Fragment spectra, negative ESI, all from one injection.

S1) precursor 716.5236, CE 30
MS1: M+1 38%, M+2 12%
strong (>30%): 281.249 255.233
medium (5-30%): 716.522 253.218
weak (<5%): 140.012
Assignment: [M-H]- of PE 16:0_18:1, C39H76NO8P (rule-based lipid annotation). Observed at 18.9 min.
Peak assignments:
- 716.522: C39H75NO8P- precursor
- 281.249: C18H33O2-
- 255.233: C16H31O2-
- 253.218: C16H29O2-
- 140.012: C2H7NO4P-

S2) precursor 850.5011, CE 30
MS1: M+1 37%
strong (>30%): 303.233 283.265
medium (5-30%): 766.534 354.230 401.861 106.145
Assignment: No annotation. Observed at 18.9 min.

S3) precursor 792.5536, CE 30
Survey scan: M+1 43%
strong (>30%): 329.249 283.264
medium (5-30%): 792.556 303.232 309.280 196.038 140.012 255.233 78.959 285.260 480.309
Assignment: phosphatidylethanolamine; PE 18:0_22:5; C45H80NO8P; [M-H]-. Observed at 19.0 min.
Peak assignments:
- 792.556: C45H79NO8P- precursor
- 480.309: C23H47NO7P-
- 329.249: C22H33O2-
- 309.280: C20H37O2-
- 303.232: C20H31O2-
- 283.264: C18H35O2-
- 255.233: C16H31O2-
- 196.038: C5H11NO5P-
- 140.012: C2H7NO4P-
- 78.959: O3P-

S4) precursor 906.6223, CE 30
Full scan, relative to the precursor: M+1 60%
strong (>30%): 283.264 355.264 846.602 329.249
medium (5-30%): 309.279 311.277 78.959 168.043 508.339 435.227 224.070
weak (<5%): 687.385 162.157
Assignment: Lipid: PC 18:0_24:6 (C50H88NO8P, [M+HCOO]-). Observed at 19.0 min.
Peak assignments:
- 846.602: C49H85NO8P- loss of C2H4O2
- 508.339: C25H51NO7P-
- 355.264: C24H35O2-
- 329.249: C22H33O2-
- 309.279: C20H37O2-
- 283.264: C18H35O2-
- 224.070: C7H15NO5P-
- 168.043: C4H11NO4P-
- 78.959: O3P-

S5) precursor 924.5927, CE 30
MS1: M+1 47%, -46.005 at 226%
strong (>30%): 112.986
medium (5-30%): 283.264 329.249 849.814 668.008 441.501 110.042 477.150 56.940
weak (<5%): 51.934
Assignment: The ion is C48H88NNaO12P-. This ion alone may not settle the call. Observed at 19.0 min.
Peak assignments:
- 329.249: C22H33O2-
- 283.264: C18H35O2-
- 112.986: C2H2NaO4-

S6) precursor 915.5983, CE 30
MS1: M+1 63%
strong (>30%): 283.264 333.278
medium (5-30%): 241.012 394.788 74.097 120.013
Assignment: Level 3: PI 18:0_22:3 | C49H89O13P | [M-H]-. Double-bond positions are not determined. Observed at 19.0 min.
Peak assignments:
- 283.264: C18H35O2-
- 241.012: C6H10O8P-

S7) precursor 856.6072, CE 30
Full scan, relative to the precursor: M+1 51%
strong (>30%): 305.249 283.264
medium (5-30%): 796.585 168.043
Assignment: Fragments are those of a phosphatidylcholine. Mass fits PC 18:0_20:3, C46H86NO8P, as [M+HCOO]-. Double-bond positions are not determined. Observed at 19.1 min.
Peak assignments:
- 796.585: C45H83NO8P- loss of C2H4O2
- 305.249: C20H33O2-
- 283.264: C18H35O2-
- 168.043: C4H11NO4P-

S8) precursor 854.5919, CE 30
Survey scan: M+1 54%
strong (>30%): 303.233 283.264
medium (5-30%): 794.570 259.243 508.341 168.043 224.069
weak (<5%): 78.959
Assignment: [M+HCOO]- of PC 18:0_20:4, C46H84NO8P (rule-based lipid annotation). Double-bond positions are not determined. Observed at 19.1 min.
Peak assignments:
- 794.570: C45H81NO8P- loss of C2H4O2
- 508.341: C25H51NO7P-
- 303.233: C20H31O2-
- 283.264: C18H35O2-
- 259.243: C19H31-
- 224.069: C7H15NO5P-
- 168.043: C4H11NO4P-
- 78.959: O3P-

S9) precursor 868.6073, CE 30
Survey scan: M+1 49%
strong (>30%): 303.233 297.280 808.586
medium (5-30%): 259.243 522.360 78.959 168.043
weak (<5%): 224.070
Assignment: Level 3: PC 19:0_20:4 | C47H86NO8P | [M+HCOO]-. Observed at 19.1 min.
Peak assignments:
- 808.586: C46H83NO8P- loss of C2H4O2
- 303.233: C20H31O2-
- 297.280: C19H37O2-
- 259.243: C19H31-
- 224.070: C7H15NO5P-
- 168.043: C4H11NO4P-
- 78.959: O3P-

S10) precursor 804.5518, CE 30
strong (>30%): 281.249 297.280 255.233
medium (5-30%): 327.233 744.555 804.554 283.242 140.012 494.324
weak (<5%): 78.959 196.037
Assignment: Ion formula probably C46H79NO8P-. Observed at 19.2 min.
Peak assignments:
- 804.554: C46H79NO8P- precursor
- 494.324: C24H49NO7P-
- 327.233: C22H31O2-
- 297.280: C19H37O2-
- 281.249: C18H33O2-
- 255.233: C16H31O2-
- 196.037: C5H11NO5P-
- 140.012: C2H7NO4P-
- 78.959: O3P-

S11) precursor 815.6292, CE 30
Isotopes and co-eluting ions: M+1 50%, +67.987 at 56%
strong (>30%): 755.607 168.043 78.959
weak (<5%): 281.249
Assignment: sphingomyelin; SM 39:2;O2; C44H87N2O6P; [M+HCOO]-. Observed at 19.2 min.
Peak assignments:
- 755.607: C43H84N2O6P- loss of C2H4O2
- 281.249: C18H33O2-
- 168.043: C4H11NO4P-
- 78.959: O3P-

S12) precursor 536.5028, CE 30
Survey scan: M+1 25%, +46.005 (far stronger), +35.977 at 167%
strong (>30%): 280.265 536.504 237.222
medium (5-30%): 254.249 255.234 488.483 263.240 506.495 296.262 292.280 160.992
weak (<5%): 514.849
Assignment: Cer 34:1;O2, C34H67NO3, [M-H]- (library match). (ceramide). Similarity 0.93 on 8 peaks. Observed at 19.2 min.
Peak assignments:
- 536.504: C34H66NO3- precursor
- 506.495: C33H64NO2- loss of CH2O
- 488.483: C33H62NO- loss of CH4O2
- 280.265: C18H34NO-
- 255.234: C16H31O2-
- 254.249: C16H32NO-
- 237.222: C16H29O-

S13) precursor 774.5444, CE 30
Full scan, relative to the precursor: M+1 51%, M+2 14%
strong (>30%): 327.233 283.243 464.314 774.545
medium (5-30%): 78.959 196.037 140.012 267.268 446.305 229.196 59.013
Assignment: The ion is C45H77NO7P-. Class: Glycerophospholipids. Observed at 19.3 min.
Peak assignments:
- 774.545: C45H77NO7P- precursor
- 464.314: C23H47NO6P-
- 446.305: C23H45NO5P-
- 327.233: C22H31O2-
- 283.243: C21H31-
- 267.268: C18H35O-
- 229.196: C17H25-
- 196.037: C5H11NO5P-
- 140.012: C2H7NO4P-
- 78.959: O3P-
- 59.013: C2H3O2-

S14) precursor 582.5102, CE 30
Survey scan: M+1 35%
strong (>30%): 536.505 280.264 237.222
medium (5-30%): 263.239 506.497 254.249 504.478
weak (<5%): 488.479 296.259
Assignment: The ion is C35H68NO5-. Class: Sphingolipids. Observed at 19.3 min.
Peak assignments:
- 536.505: C34H66NO3- loss of CH2O2
- 504.478: C33H62NO2- loss of C2H6O3
- 296.259: C18H34NO2-
- 280.264: C18H34NO-
- 254.249: C16H32NO-
- 237.222: C16H29O-

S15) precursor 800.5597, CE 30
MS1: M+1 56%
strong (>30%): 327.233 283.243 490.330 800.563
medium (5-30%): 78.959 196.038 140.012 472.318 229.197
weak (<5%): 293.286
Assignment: Likely formula C47H80NO7P ([M-H]-, ion C47H79NO7P-). Class: Glycerophospholipids. Observed at 19.3 min.
Peak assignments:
- 800.563: C47H79NO7P- precursor
- 490.330: C25H49NO6P-
- 472.318: C25H47NO5P-
- 327.233: C22H31O2-
- 283.243: C21H31-
- 196.038: C5H11NO5P-
- 140.012: C2H7NO4P-
- 78.959: O3P-

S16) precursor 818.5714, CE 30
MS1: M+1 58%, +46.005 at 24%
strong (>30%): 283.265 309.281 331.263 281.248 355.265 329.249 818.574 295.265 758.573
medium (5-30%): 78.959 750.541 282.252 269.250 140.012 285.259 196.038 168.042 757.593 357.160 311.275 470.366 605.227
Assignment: [M-H]- of PE 42:6, C47H82NO8P (rule-based lipid annotation). Observed at 19.3 min.
Peak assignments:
- 818.574: C47H81NO8P- precursor
- 355.265: C24H35O2-
- 331.263: C22H35O2-
- 329.249: C22H33O2-
- 311.275: C23H35-
- 309.281: C20H37O2-
- 295.265: C19H35O2-
- 285.259: C21H33-
- 283.265: C18H35O2-
- 281.248: C18H33O2-
- 196.038: C5H11NO5P-
- 168.042: C4H11NO4P-
- 140.012: C2H7NO4P-
- 78.959: O3P-

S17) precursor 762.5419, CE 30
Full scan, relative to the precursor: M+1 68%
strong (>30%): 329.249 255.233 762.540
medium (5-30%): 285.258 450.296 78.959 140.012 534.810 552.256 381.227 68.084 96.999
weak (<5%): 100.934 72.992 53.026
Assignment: Likely formula C44H78NO7P ([M-H]-, ion C44H77NO7P-). Class: Glycerophospholipids. Observed at 19.4 min.
Peak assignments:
- 762.540: C44H77NO7P- precursor
- 329.249: C22H33O2-
- 285.258: C21H33-
- 255.233: C16H31O2-
- 140.012: C2H7NO4P-
- 78.959: O3P-
- 72.992: C2HO3-

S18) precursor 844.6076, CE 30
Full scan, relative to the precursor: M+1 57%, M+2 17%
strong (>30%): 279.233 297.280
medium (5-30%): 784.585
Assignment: Lipid: PC 18:2_19:0 (C45H86NO8P, [M+HCOO]-). Observed at 19.4 min.
Peak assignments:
- 784.585: C44H83NO8P- loss of C2H4O2
- 297.280: C19H37O2-
- 279.233: C18H31O2-

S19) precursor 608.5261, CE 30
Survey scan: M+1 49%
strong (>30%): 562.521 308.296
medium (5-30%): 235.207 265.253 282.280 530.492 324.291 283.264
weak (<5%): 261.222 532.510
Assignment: The ion is C37H70NO5-. Class: Fatty Acyls. Observed at 19.5 min.
Peak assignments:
- 562.521: C36H68NO3- loss of CH2O2
- 532.510: C35H66NO2- loss of C2H4O3
- 324.291: C20H38NO2-
- 308.296: C20H38NO-
- 283.264: C18H35O2-
- 282.280: C18H36NO-
- 265.253: C18H33O-
- 261.222: C18H29O-
- 235.207: C16H27O-

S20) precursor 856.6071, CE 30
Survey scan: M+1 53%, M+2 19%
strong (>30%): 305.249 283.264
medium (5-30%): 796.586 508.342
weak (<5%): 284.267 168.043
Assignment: phosphatidylcholine; PC 18:0_20:3; C46H86NO8P; [M+HCOO]-. Observed at 19.5 min.
Peak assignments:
- 796.586: C45H83NO8P- loss of C2H4O2
- 508.342: C25H51NO7P-
- 305.249: C20H33O2-
- 283.264: C18H35O2-
- 168.043: C4H11NO4P-

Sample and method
MS platform: Thermo Q Exactive Orbitrap
Run type: pooled QC
Method: negative mode
This injection: sample source: Heart; chromatography: Reversed phase; Imtakt Cadenza CD-C18 (150 x 2.1mm, 3um); genotype: WT; material: Heart
Data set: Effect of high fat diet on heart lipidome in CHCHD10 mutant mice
